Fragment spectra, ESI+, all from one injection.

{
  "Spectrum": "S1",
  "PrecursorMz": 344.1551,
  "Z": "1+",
  "peaks": [[75.0447, 47, "C3H7O2+"], [83.0498, 15, "C5H7O+"], [85.0290, 100, "C4H5O2+"], [87.0446, 44, "C4H7O2+"], [97.0288, 33, "C5H5O2+"], [99.0445, 12, "C5H7O2+"], [111.0444, 15, "C6H7O2+"], [115.0394, 10, "C5H7O3+"], [127.0391, 28, "C6H7O3+"], [129.0548, 36, "C6H9O3+"], [145.0497, 39, "C6H9O4+"], [147.0652, 15, "C6H11O4+"], [163.0602, 16, "C6H11O5+"], [344.1503, 9]]
}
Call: Likely formula C12H22O10 ([M+NH4]+, ion C12H26NO10+). Class: Organooxygen compounds. Estimated probability 0.96. It comes off at 0.7 min.

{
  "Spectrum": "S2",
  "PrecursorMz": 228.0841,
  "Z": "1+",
  "peaks": [[110.0601, 1, "C6H8NO+"], [111.0445, 2, "C6H7O2+"], [124.0759, 2, "C7H10NO+"], [125.0709, 1], [136.0758, 1, "C8H10NO+"], [142.0865, 2, "C7H12NO2+"], [150.0914, 1], [168.0659, 2, "C8H10NO3+"], [168.1019, 2], [182.0812, 2], [187.0579, 2, "C6H12NaO5+"], [210.0742, 11, "C8H13NNaO4+"], [210.1125, 2], [228.0842, 100, "precursor"]]
}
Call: Likely formula C8H15NO5 ([M+Na]+, ion C8H15NNaO5+). Estimated probability 1.00. It comes off at 0.8 min.
Structure candidates for C8H15NO5 [M+Na]+, most likely first: 2-(Acetylamino)-2,6-Dideoxy-Alpha-Galactopyranose, CC(=O)NC1C(O)OC(C)C(O)C1O 0.39; 4-acetamido-4,6-dideoxy-galactose, CC(=O)NC1C(C)OC(O)C(O)C1O 0.04; 3-acetamido-3,6-dideoxy-glucose, CC(=O)NC1C(O)C(C)OC(O)C1O 0.03; 1-Deoxy-N-acetylglucosamine, CC(=O)NC1COC(CO)C(O)C1O 0.03; not listed 0.51

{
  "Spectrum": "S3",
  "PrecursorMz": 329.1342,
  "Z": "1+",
  "peaks": [[85.0290, 5, "C4H5O2+"], [100.0761, 7, "C5H10NO+"], [120.0808, 4, "C8H10N+"], [197.0926, 6, "C9H13N2O3+"], [239.1022, 4], [268.1060, 5, "C12H16N2O5+•"], [283.0925, 11, "C12H15N2O6+"], [283.1289, 15, "C13H19N2O5+"], [294.0983, 4, "C14H16NO6+"], [296.1012, 5, "C13H16N2O6+•"], [311.1245, 6, "C14H19N2O6+"], [312.1085, 6, "C14H18NO7+"], [314.1102, 6], [329.1350, 100, "precursor"]]
}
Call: Likely formula C14H20N2O7 ([M+H]+, ion C14H21N2O7+). Estimated probability 0.84. It comes off at 0.9 min.
Structure candidates for C14H20N2O7 [M+H]+, most likely first: CC=C(NC1=C(OC)C(=NCC(=O)O)CC(O)(CO)C1)C(=O)O 0.50; COC1=C(NCC(=O)O)CC(=CO)C=C1NC(C(=O)O)C(C)O 0.11; CC(=O)C=CC1=C(NCC(O)C(O)C(O)CO)CC(=O)NC1=O 0.05; not listed 0.34

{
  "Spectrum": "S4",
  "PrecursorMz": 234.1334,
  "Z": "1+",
  "peaks": [[75.0447, 49, "C3H7O2+"], [83.0497, 48, "C5H7O+"], [97.0652, 56, "C6H9O+"], [99.0446, 78, "C5H7O2+"], [110.0603, 62, "C6H8NO+"], [111.0444, 43, "C6H7O2+"], [125.0599, 100, "C7H9O2+"], [140.0706, 36, "C7H10NO2+"], [142.0862, 80, "C7H12NO2+"], [152.0705, 52, "C8H10NO2+"], [157.0860, 78, "C8H13O3+"], [169.0495, 99], [184.0964, 39, "C9H14NO3+"], [202.1074, 43, "C9H16NO4+"]]
}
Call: Likely formula C10H19NO5 ([M+H]+, ion C10H20NO5+). Estimated probability 0.94. It comes off at 1.3 min.

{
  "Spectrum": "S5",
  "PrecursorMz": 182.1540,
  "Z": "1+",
  "peaks": [[79.0548, 5, "C6H7+"], [81.0705, 69, "C6H9+"], [91.0548, 15, "C7H7+"], [93.0705, 10, "C7H9+"], [105.0702, 6, "C8H9+"], [107.0861, 5, "C8H11+"], [123.1171, 49, "C9H15+"], [133.1013, 44], [136.0756, 8], [140.1071, 12, "C8H14NO+"], [151.1118, 24, "C10H15O+"], [164.0702, 8], [164.1065, 13], [182.1540, 100, "precursor"]]
}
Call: The ion is C11H20NO+. May be an in-source fragment. Estimated probability 1.00. It comes off at 2.6 min.

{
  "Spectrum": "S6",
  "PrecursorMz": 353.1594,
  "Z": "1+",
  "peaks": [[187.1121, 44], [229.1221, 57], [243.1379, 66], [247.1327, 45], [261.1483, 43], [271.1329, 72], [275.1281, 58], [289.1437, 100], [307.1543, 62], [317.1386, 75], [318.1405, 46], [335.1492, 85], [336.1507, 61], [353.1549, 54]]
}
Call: No annotation. It comes off at 5.7 min.

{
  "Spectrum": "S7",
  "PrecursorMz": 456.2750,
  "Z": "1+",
  "peaks": [[258.1854, 25, "C17H24NO+"], [274.1811, 14, "C17H24NO2+"], [357.1710, 23, "C21H25O5+"], [361.1664, 15], [375.1432, 17], [375.1816, 24], [385.1647, 14], [393.1476, 14], [403.1781, 30], [420.2531, 14], [421.1478, 28], [421.1881, 30], [438.2644, 58, "C27H36NO4+"], [456.2748, 100, "precursor"]]
}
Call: The ion is C27H38NO5+. Estimated probability 0.93. It comes off at 6.0 min.

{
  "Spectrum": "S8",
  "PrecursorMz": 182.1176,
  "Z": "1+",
  "peaks": [[107.0733, 5], [122.0968, 7, "C8H12N+"], [140.1153, 4], [150.0914, 100, "C9H12NO+"]]
}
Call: Likely formula C10H15NO2 ([M+H]+, ion C10H16NO2+). Class: Pyridines and derivatives. Estimated probability 0.93. It comes off at 7.0 min.

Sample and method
Source given for the study: environmental samples
Instrument: Q Exactive
Preparation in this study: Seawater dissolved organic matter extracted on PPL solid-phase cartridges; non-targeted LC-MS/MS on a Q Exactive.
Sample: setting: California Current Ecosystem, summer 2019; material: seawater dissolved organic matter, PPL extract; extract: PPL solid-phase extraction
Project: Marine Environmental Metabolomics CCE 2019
